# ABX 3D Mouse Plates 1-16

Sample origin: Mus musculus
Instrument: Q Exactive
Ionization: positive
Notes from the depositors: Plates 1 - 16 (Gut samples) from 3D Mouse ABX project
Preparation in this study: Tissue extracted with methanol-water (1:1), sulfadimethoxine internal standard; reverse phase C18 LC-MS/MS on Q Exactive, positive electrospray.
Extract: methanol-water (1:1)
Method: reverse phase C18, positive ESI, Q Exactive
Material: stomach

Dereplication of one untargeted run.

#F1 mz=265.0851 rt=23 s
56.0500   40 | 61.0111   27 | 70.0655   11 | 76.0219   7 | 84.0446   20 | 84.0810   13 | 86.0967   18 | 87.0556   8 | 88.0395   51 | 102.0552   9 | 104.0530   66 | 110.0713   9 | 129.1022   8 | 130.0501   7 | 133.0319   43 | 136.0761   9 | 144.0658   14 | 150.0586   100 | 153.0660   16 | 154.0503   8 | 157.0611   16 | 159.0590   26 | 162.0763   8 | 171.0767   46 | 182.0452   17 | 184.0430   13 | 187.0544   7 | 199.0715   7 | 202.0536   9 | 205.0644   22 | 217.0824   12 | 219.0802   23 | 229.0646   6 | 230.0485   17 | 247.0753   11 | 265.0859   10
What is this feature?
C9H17N2O5S+; most likely C9H16N2O5S as [M+H]+. No structure assigned.
Chance of each structure for C9H16N2O5S [M+H]+: 0.47 Asp-Met, CSCCC(NC(=O)C(N)CC(=O)O)C(=O)O; 0.53 something else
Peak assignments: 56.0500 C3H6N+; 61.0111 C2H5S+; 70.0655 C4H8N+; 76.0219 C2H6NS+; 84.0446 C4H6NO+; 84.0810 C5H10N+; 86.0967 C5H12N+; 87.0556 C3H7N2O+; 88.0395 C3H6NO2+; 102.0552 C4H8NO2+; 104.0530 C4H10NS+; 129.1022 C6H13N2O+; 130.0501 C5H8NO3+; 133.0319 C5H9O2S+; 136.0761 C8H10NO+; 144.0658 C6H10NO3+; 150.0586 C5H12NO2S+; 153.0660 C7H9N2O2+; 154.0503 C7H8NO3+; 157.0611 C6H9N2O3+; 159.0590 C6H11N2OS+; 162.0763 C6H12NO4+; 171.0767 C7H11N2O3+ (C2H6O2S lost); 182.0452 C8H8NO4+ (CH9NOS lost); 184.0430 C8H10NO2S+ (CH7NO3 lost); 187.0544 C7H11N2O2S+ (C2H6O3 lost); 199.0715 C8H11N2O4+ (CH6OS lost); 202.0536 C8H12NO3S+ (CH5NO2 lost); 205.0644 C7H13N2O3S+ (C2H4O2 lost); 217.0824 C8H13N2O5+ (CH4S lost); 219.0802 C8H15N2O3S+ (CH2O2 lost); 229.0646 C9H13N2O3S+ (2 H2O lost); 230.0485 C9H12NO4S+ (H2O + NH3 lost); 247.0753 C9H15N2O4S+ (H2O lost); 265.0859 C9H17N2O5S+ (precursor)

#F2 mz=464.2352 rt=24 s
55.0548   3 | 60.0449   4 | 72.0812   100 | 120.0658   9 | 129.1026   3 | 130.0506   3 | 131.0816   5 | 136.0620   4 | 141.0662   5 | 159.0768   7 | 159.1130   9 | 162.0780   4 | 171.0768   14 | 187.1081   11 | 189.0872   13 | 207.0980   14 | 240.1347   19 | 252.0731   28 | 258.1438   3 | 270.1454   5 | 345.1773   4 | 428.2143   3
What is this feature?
C18H34N5O9+; most likely C18H33N5O9 as [M+H]+. No structure assigned.
Chance of each structure for C18H33N5O9 [M+H]+: 0.12 CC(N)C(=O)NC(CO)C(=O)NC(C(=O)NC(CO)C(=O)NC(C(=O)O)C(C)O)C(C)C (in silico); 0.88 something else
Peak assignments: 60.0449 C2H6NO+; 72.0812 C4H10N+; 120.0658 C4H10NO3+; 131.0816 C5H11N2O2+; 141.0662 C6H9N2O2+; 159.0768 C6H11N2O3+; 159.1130 C7H15N2O2+; 171.0768 C7H11N2O3+; 187.1081 C8H15N2O3+; 189.0872 C7H13N2O4+; 207.0980 C7H15N2O5+; 240.1347 C11H18N3O3+; 252.0731 C9H10N5O4+; 270.1454 C12H20N3O4+

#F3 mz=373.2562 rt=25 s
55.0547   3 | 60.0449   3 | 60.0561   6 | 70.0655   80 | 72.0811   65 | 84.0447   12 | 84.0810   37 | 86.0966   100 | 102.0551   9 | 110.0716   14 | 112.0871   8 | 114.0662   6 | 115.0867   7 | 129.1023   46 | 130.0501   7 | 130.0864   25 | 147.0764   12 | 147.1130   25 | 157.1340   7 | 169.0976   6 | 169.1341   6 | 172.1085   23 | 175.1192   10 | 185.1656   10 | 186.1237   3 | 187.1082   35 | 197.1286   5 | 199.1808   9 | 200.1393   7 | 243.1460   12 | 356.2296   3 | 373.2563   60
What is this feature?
Tentative composition C16H33N6O4+.
Peak assignments: 70.0655 C4H8N+; 72.0811 C4H10N+; 84.0447 C4H6NO+; 84.0810 C5H10N+; 86.0966 C5H12N+; 102.0551 C4H8NO2+; 110.0716 C5H8N3+; 112.0871 C5H10N3+; 114.0662 C4H8N3O+; 115.0867 C5H11N2O+; 129.1023 C6H13N2O+; 130.0501 C5H8NO3+; 130.0864 C6H12NO2+; 147.0764 C5H11N2O3+; 147.1130 C6H15N2O2+; 157.1340 C8H17N2O+; 169.0976 C8H13N2O2+; 169.1341 C9H17N2O+; 172.1085 C7H14N3O2+; 175.1192 C6H15N4O2+; 185.1656 C10H21N2O+; 187.1082 C8H15N2O3+; 197.1286 C10H17N2O2+; 199.1808 C11H23N2O+; 200.1393 C9H18N3O2+; 243.1460 C10H19N4O3+; 373.2563 C16H33N6O4+ (precursor)

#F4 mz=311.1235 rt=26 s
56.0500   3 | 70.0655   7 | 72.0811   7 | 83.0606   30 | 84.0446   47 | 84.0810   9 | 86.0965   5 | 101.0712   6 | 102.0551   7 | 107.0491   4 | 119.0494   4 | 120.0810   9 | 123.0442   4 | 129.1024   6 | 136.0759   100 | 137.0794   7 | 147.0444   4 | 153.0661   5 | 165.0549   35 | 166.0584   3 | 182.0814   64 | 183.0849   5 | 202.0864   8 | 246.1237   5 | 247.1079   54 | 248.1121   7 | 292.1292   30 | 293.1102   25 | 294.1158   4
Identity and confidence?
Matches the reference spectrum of alpha-Glutamyl-Tyrosine. Formula C14H18N2O6, ion [M+H]+, structure NC(CCC(=O)O)C(=O)NC(Cc1ccc(O)cc1)C(=O)O.
Peak assignments: 83.0606 C4H7N2+; 84.0446 C4H6NO+; 84.0810 C5H10N+; 86.0965 C5H12N+; 101.0712 C4H9N2O+; 102.0551 C4H8NO2+ (piece *C(N)CCC(=O)O); 107.0491 C7H7O+ hydroxybenzyl; 119.0494 C8H7O+; 120.0810 C8H10N+ phenylalanine immonium; 123.0442 C7H7O2+; 129.1024 C6H13N2O+; 136.0759 C8H10NO+ tyrosine immonium; 147.0444 C9H7O2+; 153.0661 C7H9N2O2+; 165.0549 C9H9O3+ (piece *C(Cc1ccc(O)cc1)C(=O)O); 182.0814 C9H12NO3+ (piece *NC(Cc1ccc(O)cc1)C(=O)O); 202.0864 C12H12NO2+; 247.1079 C13H15N2O3+ (CH2O2 + H2O lost)

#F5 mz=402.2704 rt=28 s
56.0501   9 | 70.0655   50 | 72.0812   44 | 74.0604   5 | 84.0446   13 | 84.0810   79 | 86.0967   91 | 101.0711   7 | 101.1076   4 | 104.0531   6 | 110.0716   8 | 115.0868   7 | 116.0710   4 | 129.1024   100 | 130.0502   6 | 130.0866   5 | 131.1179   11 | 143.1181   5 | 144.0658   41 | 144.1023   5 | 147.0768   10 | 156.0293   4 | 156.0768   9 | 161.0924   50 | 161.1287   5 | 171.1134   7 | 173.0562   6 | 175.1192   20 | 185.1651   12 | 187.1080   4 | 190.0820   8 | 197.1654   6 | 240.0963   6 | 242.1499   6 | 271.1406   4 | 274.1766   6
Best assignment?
C18H36N5O5+; most likely C18H35N5O5 as [M+H]+. No structure assigned.
Peak assignments: 56.0501 C3H6N+; 70.0655 C4H8N+; 72.0812 C4H10N+; 74.0604 C3H8NO+; 84.0446 C4H6NO+; 84.0810 C5H10N+; 86.0967 C5H12N+; 101.0711 C4H9N2O+; 101.1076 C5H13N2+; 110.0716 C5H8N3+; 115.0868 C5H11N2O+; 116.0710 C5H10NO2+; 129.1024 C6H13N2O+; 130.0502 C5H8NO3+; 130.0866 C6H12NO2+; 131.1179 C6H15N2O+; 143.1181 C7H15N2O+; 144.0658 C6H10NO3+; 144.1023 C7H14NO2+; 147.0768 C5H11N2O3+; 156.0293 C6H6NO4+; 156.0768 C6H10N3O2+; 161.0924 C6H13N2O3+; 161.1287 C7H17N2O2+; 171.1134 C8H15N2O2+; 173.0562 C6H9N2O4+; 175.1192 C6H15N4O2+; 185.1651 C10H21N2O+; 187.1080 C8H15N2O3+; 190.0820 C6H12N3O4+; 197.1654 C11H21N2O+; 242.1499 C11H20N3O3+; 271.1406 C11H19N4O4+; 274.1766 C12H24N3O4+

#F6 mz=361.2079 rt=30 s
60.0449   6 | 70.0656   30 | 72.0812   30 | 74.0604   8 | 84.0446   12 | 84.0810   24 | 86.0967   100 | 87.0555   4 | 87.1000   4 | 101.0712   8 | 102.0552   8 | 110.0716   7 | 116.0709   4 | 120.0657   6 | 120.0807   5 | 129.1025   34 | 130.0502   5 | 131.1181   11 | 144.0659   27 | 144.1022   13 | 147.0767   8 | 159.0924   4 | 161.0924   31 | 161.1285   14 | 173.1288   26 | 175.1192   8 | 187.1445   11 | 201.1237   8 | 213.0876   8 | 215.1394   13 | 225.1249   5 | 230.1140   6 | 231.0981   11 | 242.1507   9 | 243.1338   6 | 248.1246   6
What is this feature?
Tentative composition C15H29N4O6+.
Peak assignments: 60.0449 C2H6NO+; 70.0656 C4H8N+; 72.0812 C4H10N+; 74.0604 C3H8NO+; 84.0446 C4H6NO+; 84.0810 C5H10N+; 86.0967 C5H12N+; 101.0712 C4H9N2O+; 102.0552 C4H8NO2+; 110.0716 C5H8N3+; 120.0657 C4H10NO3+; 120.0807 C8H10N+; 129.1025 C6H13N2O+; 130.0502 C5H8NO3+; 131.1181 C6H15N2O+; 144.0659 C6H10NO3+; 144.1022 C7H14NO2+; 147.0767 C5H11N2O3+; 159.0924 C10H11N2+; 161.0924 C6H13N2O3+; 161.1285 C7H17N2O2+; 173.1288 C8H17N2O2+; 175.1192 C6H15N4O2+; 187.1445 C9H19N2O2+; 201.1237 C9H17N2O3+; 213.0876 C9H13N2O4+; 215.1394 C10H19N2O3+; 230.1140 C9H16N3O4+; 231.0981 C9H15N2O5+; 242.1507 C11H20N3O3+; 243.1338 C11H19N2O4+; 248.1246 C9H18N3O5+

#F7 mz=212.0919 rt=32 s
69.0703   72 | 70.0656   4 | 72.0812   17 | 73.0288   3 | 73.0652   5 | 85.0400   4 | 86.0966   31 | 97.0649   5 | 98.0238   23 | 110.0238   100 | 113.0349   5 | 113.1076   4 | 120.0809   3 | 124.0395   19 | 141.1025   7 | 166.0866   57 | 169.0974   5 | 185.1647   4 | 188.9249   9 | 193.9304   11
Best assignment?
C10H14NO4+; most likely C10H13NO4 as [M+H]+. No structure assigned.
Chance of each structure for C10H13NO4 [M+H]+: 0.18 2-(2,5-dioxopyrrol-1-yl)-4-methylpentanoic acid, CC(C)CC(C(=O)O)N1C(=O)C=CC1=O; 0.08 2-(2,5-dioxopyrrol-1-yl)-3-methylpentanoic acid, CCC(C)C(C(=O)O)N1C(=O)C=CC1=O; 0.74 something else
Peak assignments: 69.0703 C5H9+; 70.0656 C4H8N+; 72.0812 C4H10N+; 73.0652 C4H9O+; 97.0649 C6H9O+; 98.0238 C4H4NO2+; 110.0238 C5H4NO2+; 124.0395 C6H6NO2+ (C4H8O2 lost); 166.0866 C9H12NO2+ (CH2O2 lost)

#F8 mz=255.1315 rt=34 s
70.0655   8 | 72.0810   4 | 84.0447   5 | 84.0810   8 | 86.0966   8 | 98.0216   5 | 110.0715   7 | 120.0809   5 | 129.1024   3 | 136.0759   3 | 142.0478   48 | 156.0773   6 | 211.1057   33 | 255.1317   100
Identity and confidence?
C10H20N2NaO4+; most likely C10H20N2O4 as [M+Na]+. No structure assigned.
Chance of each structure for C10H20N2O4 [M+Na]+: 0.20 Thr-Ile, CCC(C)C(NC(=O)C(N)C(C)O)C(=O)O; 0.10 Threonylleucine, CC(C)CC(NC(=O)C(N)C(C)O)C(=O)O; 0.04 Ile-Thr, CCC(C)C(N)C(=O)NC(C(=O)O)C(C)O; 0.66 something else
Peak assignments: 70.0655 C4H8N+; 72.0810 C4H10N+; 84.0447 C4H6NO+; 84.0810 C5H10N+; 86.0966 C5H12N+; 98.0216 C2H5NNaO2+; 120.0809 C8H10N+; 129.1024 C6H13N2O+; 136.0759 C8H10NO+; 142.0478 C4H9NNaO3+; 211.1057 C8H16N2NaO3+ (C2H4O lost); 255.1317 C10H20N2NaO4+ (precursor)

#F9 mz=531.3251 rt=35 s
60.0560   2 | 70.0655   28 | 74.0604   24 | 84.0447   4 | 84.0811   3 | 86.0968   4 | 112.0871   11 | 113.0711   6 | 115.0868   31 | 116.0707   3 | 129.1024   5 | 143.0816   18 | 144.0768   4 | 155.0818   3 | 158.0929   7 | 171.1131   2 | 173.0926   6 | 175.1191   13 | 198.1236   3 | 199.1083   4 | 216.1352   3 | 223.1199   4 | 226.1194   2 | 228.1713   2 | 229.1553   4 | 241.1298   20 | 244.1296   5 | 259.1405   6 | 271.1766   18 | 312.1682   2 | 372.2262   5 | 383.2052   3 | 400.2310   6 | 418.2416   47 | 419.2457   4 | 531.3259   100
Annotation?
C22H43N8O7+; most likely C22H42N8O7 as [M+H]+. No structure assigned.
Chance of each structure for C22H42N8O7 [M+H]+: 0.08 CC(C)CC(NC(=O)C(CCCNC(=N)N)NC(=O)C(NC(=O)C(C)NC(=O)C(C)N)C(C)O)C(=O)O (in silico); 0.04 CCC(C)C(NC(=O)C(CCCNC(=N)N)NC(=O)C(NC(=O)C(C)NC(=O)C(C)N)C(C)O)C(=O)O (in silico); 0.88 something else
Peak assignments: 70.0655 C4H8N+; 74.0604 C3H8NO+; 84.0447 C4H6NO+; 84.0811 C5H10N+; 86.0968 C5H12N+; 112.0871 C5H10N3+; 113.0711 C5H9N2O+; 115.0868 C5H11N2O+; 116.0707 C5H10NO2+; 129.1024 C6H13N2O+; 143.0816 C6H11N2O2+; 144.0768 C5H10N3O2+; 155.0818 C7H11N2O2+; 158.0929 C6H12N3O2+; 171.1131 C8H15N2O2+; 173.0926 C7H13N2O3+; 175.1191 C6H15N4O2+; 198.1236 C9H16N3O2+; 199.1083 C9H15N2O3+; 216.1352 C9H18N3O3+; 223.1199 C10H15N4O2+; 226.1194 C10H16N3O3+; 228.1713 C11H22N3O2+; 229.1553 C11H21N2O3+; 241.1298 C10H17N4O3+; 244.1296 C10H18N3O4+; 259.1405 C10H19N4O4+; 271.1766 C12H23N4O3+; 383.2052 C16H27N6O5+; 400.2310 C16H30N7O5+; 418.2416 C16H32N7O6+; 531.3259 C22H43N8O7+ (precursor)

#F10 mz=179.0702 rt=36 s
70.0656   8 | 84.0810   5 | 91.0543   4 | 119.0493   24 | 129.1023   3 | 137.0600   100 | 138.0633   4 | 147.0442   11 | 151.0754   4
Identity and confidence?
The ion is C10H11O3+.
Chance of each structure for C10H12O4 [M+H-H2O]+: 0.28 4Hydroxy3MEthoxyPhenylPropionic acid, COc1cc(CCC(=O)O)ccc1O; 0.08 COc1ccc(CCC(=O)O)cc1O; 0.64 something else
Peak assignments: 91.0543 C7H7+ (C3H4O3 lost); 119.0493 C8H7O+ (C2H4O2 lost); 137.0600 C8H9O2+ (C2H2O lost); 147.0442 C9H7O2+ (CH4O lost); 151.0754 C9H11O2+ (CO lost)

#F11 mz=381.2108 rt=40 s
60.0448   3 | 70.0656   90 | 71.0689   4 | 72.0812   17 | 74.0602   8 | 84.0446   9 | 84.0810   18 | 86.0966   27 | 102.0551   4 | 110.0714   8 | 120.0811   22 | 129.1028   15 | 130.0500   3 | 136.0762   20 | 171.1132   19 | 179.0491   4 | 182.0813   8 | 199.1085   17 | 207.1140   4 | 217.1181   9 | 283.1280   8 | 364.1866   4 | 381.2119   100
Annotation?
C16H30N4NaO5+; most likely C16H30N4O5 as [M+Na]+. No structure assigned. Likely class: Polypeptides. This ion alone may not settle the call.
Peak assignments: 70.0656 C4H8N+; 72.0812 C4H10N+; 74.0602 C3H8NO+; 84.0446 C4H6NO+; 84.0810 C5H10N+; 86.0966 C5H12N+; 102.0551 C4H8NO2+; 110.0714 C5H8N3+; 120.0811 C8H10N+; 129.1028 C6H13N2O+; 136.0762 C8H10NO+; 171.1132 C8H15N2O2+; 179.0491 C13H7O+; 182.0813 C9H12NO3+; 199.1085 C9H15N2O3+; 217.1181 C9H17N2O4+; 283.1280 C11H20N2NaO5+ (C5H10N2 lost); 381.2119 C16H30N4NaO5+ (precursor)

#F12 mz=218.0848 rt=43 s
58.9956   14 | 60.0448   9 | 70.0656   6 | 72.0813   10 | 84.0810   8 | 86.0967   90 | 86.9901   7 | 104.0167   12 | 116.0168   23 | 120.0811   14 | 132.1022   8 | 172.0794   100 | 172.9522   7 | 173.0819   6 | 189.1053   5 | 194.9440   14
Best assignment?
Tentative composition C9H16NO3S+.
Peak assignments: 58.9956 C2H3S+; 60.0448 C2H6NO+; 70.0656 C4H8N+; 72.0813 C4H10N+; 84.0810 C5H10N+; 86.0967 C5H12N+; 86.9901 C3H3OS+; 104.0167 C3H6NOS+; 116.0168 C4H6NOS+; 120.0811 C8H10N+ (CH6O3S lost); 132.1022 C6H14NO2+ (C3H2OS lost); 172.0794 C8H14NOS+ (CH2O2 lost)

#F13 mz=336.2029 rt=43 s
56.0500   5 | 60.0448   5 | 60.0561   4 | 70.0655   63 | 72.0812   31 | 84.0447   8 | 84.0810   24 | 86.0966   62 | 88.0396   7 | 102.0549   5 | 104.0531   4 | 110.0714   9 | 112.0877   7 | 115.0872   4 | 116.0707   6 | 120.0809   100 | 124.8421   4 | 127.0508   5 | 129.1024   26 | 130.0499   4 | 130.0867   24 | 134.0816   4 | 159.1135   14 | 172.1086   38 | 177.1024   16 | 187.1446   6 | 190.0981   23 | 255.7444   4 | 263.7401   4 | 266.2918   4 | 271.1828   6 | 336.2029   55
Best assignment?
C16H26N5O3+; most likely C16H25N5O3 as [M+H]+. No structure assigned. Likely class: Carboxylic acids and derivatives.
Chance of each structure for C16H25N5O3 [M+H]+: 0.12 COC(=O)C(CCCNC(=N)N)NC(=O)C(N)Cc1ccccc1 (in silico); 0.06 N=C(N)NCCCCC(NC(=O)C(N)Cc1ccccc1)C(=O)O (in silico); 0.82 something else
Peak assignments: 56.0500 C3H6N+; 60.0448 C2H6NO+; 70.0655 C4H8N+; 72.0812 C4H10N+; 84.0447 C4H6NO+; 84.0810 C5H10N+; 86.0966 C5H12N+; 88.0396 C3H6NO2+; 102.0549 C4H8NO2+; 110.0714 C5H8N3+; 112.0877 C5H10N3+; 115.0872 C5H11N2O+; 116.0707 C5H10NO2+; 120.0809 C8H10N+; 127.0508 C5H7N2O2+; 129.1024 C6H13N2O+; 130.0499 C5H8NO3+; 130.0867 C6H12NO2+; 134.0816 C5H12NO3+; 159.1135 C7H15N2O2+; 172.1086 C7H14N3O2+; 177.1024 C10H13N2O+; 187.1446 C9H19N2O2+; 190.0981 C10H12N3O+; 336.2029 C16H26N5O3+ (precursor)

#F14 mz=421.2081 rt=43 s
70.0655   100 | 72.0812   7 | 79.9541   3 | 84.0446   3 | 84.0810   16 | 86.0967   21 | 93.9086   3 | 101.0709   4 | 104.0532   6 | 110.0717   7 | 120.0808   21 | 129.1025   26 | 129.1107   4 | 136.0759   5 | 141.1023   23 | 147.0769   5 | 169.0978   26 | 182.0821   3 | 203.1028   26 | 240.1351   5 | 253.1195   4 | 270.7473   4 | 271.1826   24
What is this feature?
C20H29N4O6+; most likely C20H28N4O6 as [M+H]+. No structure assigned. Likely class: Polypeptides.
Chance of each structure for C20H28N4O6 [M+H]+: 0.22 CC(NC(=O)C(C)NC(=O)C1CCCN1)C(=O)NC(Cc1ccc(O)cc1)C(=O)O (in silico); 0.78 something else
Peak assignments: 70.0655 C4H8N+; 72.0812 C4H10N+; 84.0810 C5H10N+; 86.0967 C5H12N+; 101.0709 C4H9N2O+; 110.0717 C5H8N3+; 120.0808 C8H10N+; 129.1025 C6H13N2O+; 136.0759 C8H10NO+; 141.1023 C7H13N2O+; 147.0769 C5H11N2O3+; 169.0978 C8H13N2O2+; 203.1028 C8H15N2O4+; 240.1351 C11H18N3O3+

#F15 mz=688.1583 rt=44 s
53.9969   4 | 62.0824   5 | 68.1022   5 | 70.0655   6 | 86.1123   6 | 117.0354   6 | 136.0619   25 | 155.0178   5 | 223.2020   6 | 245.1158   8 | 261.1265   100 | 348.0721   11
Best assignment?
[M+H]+ of C21H35N7O13P2S: 3'-Dephosphocoenzyme A, CC(C)(COP(=O)(O)OP(=O)(O)OCC1OC(n2cnc3c(N)ncnc32)C(O)C1O)C(O)C(=O)NCCC(=O)NCCS.
Chance of each structure for C21H35N7O13P2S [M+H]+: 0.93 3'-Dephosphocoenzyme A, CC(C)(COP(=O)(O)OP(=O)(O)OCC1OC(n2cnc3c(N)ncnc32)C(O)C1O)C(O)C(=O)NCCC(=O)NCCS; 0.07 something else
Peak assignments: 53.9969 C2NO+; 70.0655 C4H8N+; 136.0619 C5H6N5+ protonated adenine

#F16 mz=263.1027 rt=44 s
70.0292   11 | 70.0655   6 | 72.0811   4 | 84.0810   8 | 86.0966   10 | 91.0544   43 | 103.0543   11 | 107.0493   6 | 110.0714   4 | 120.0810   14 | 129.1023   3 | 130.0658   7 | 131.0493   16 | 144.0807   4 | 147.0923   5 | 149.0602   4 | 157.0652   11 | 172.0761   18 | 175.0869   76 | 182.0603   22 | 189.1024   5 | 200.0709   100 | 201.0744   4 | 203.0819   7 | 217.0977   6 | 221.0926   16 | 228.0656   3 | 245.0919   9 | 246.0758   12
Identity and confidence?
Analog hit: Aspartame | COC(=O)C(Cc1ccccc1)N=C(O)C(N)CC(=O)O | [M+H-H2O]+ | delta -14.0157 | -CH2. Ion formula C13H15N2O4+. The link is tentative.
Peak assignments: 70.0292 C3H4NO+; 91.0544 C7H7+; 103.0543 C8H7+; 107.0493 C7H7O+; 120.0810 C8H10N+; 130.0658 C9H8N+; 131.0493 C9H7O+; 144.0807 C10H10N+; 147.0923 C9H11N2+; 149.0602 C9H9O2+; 157.0652 C11H9O+; 172.0761 C11H10NO+ (C2H5NO3 lost); 175.0869 C10H11N2O+ (C3H4O3 lost); 182.0603 C12H8NO+ (CH7NO3 lost); 189.1024 C11H13N2O+ (C2H2O3 lost); 200.0709 C12H10NO2+ (CH5NO2 lost); 203.0819 C11H11N2O2+ (C2H4O2 lost); 217.0977 C12H13N2O2+ (CH2O2 lost); 221.0926 C11H13N2O3+ (C2H2O lost); 228.0656 C13H10NO3+ (H2O + NH3 lost); 245.0919 C13H13N2O3+ (H2O lost); 246.0758 C13H12NO4+ (NH3 lost)

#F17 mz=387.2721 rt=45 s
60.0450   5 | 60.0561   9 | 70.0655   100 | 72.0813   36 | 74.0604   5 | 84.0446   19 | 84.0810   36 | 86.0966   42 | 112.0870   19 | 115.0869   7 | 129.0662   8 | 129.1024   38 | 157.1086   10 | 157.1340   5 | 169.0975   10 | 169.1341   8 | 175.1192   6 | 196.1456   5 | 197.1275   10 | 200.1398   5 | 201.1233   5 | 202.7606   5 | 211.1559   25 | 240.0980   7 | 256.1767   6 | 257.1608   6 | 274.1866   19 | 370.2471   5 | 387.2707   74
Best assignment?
C17H35N6O4+; most likely C17H34N6O4 as [M+H]+. No structure assigned.
Peak assignments: 60.0450 C2H6NO+; 70.0655 C4H8N+; 72.0813 C4H10N+; 74.0604 C3H8NO+; 84.0446 C4H6NO+; 84.0810 C5H10N+; 86.0966 C5H12N+; 112.0870 C5H10N3+; 115.0869 C5H11N2O+; 129.0662 C5H9N2O2+; 129.1024 C6H13N2O+; 157.1086 C6H13N4O+; 157.1340 C8H17N2O+; 169.0975 C8H13N2O2+; 169.1341 C9H17N2O+; 175.1192 C6H15N4O2+; 196.1456 C10H18N3O+; 197.1275 C8H15N5O+•; 200.1398 C9H18N3O2+; 201.1233 C9H17N2O3+; 211.1559 C10H19N4O+; 256.1767 C11H22N5O2+; 257.1608 C11H21N4O3+; 370.2471 C17H32N5O4+ (NH3 lost); 387.2707 C17H35N6O4+ (precursor)

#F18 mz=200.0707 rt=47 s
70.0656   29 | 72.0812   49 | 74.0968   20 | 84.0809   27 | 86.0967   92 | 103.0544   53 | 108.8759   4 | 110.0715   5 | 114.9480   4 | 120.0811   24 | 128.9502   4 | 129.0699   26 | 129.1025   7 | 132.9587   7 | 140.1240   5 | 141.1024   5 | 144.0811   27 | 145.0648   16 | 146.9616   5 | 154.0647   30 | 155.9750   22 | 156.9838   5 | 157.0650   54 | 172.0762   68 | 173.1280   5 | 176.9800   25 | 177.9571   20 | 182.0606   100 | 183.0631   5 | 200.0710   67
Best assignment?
The ion is C12H10NO2+.
Chance of each structure: 0.39 1-(2-phenylethenyl)pyrrole-2,5-dione, O=C1C=CC(=O)N1C=Cc1ccccc1 as [M+H]+; 0.14 1-(2-hydroxy-2-phenylethyl)pyrrole-2,5-dione, O=C1C=CC(=O)N1CC(O)c1ccccc1 as [M+H-H2O]+; 0.05 1-(7-bicyclo[4.2.0]octa-1,3,5-trienyl)pyrrole-2,5-dione, O=C1C=CC(=O)N1C1Cc2ccccc21 as [M+H]+; 0.42 something else
Peak assignments: 103.0544 C8H7+ (C4H3NO2 lost); 129.0699 C10H9+ (C2HNO2 lost); 144.0811 C10H10N+ (C2O2 lost); 145.0648 C10H9O+ (C2HNO lost); 154.0647 C11H8N+ (CH2O2 lost); 157.0650 C11H9O+ (HNCO lost); 172.0762 C11H10NO+ (CO lost); 182.0606 C12H8NO+ (H2O lost); 200.0710 C12H10NO2+ (precursor)
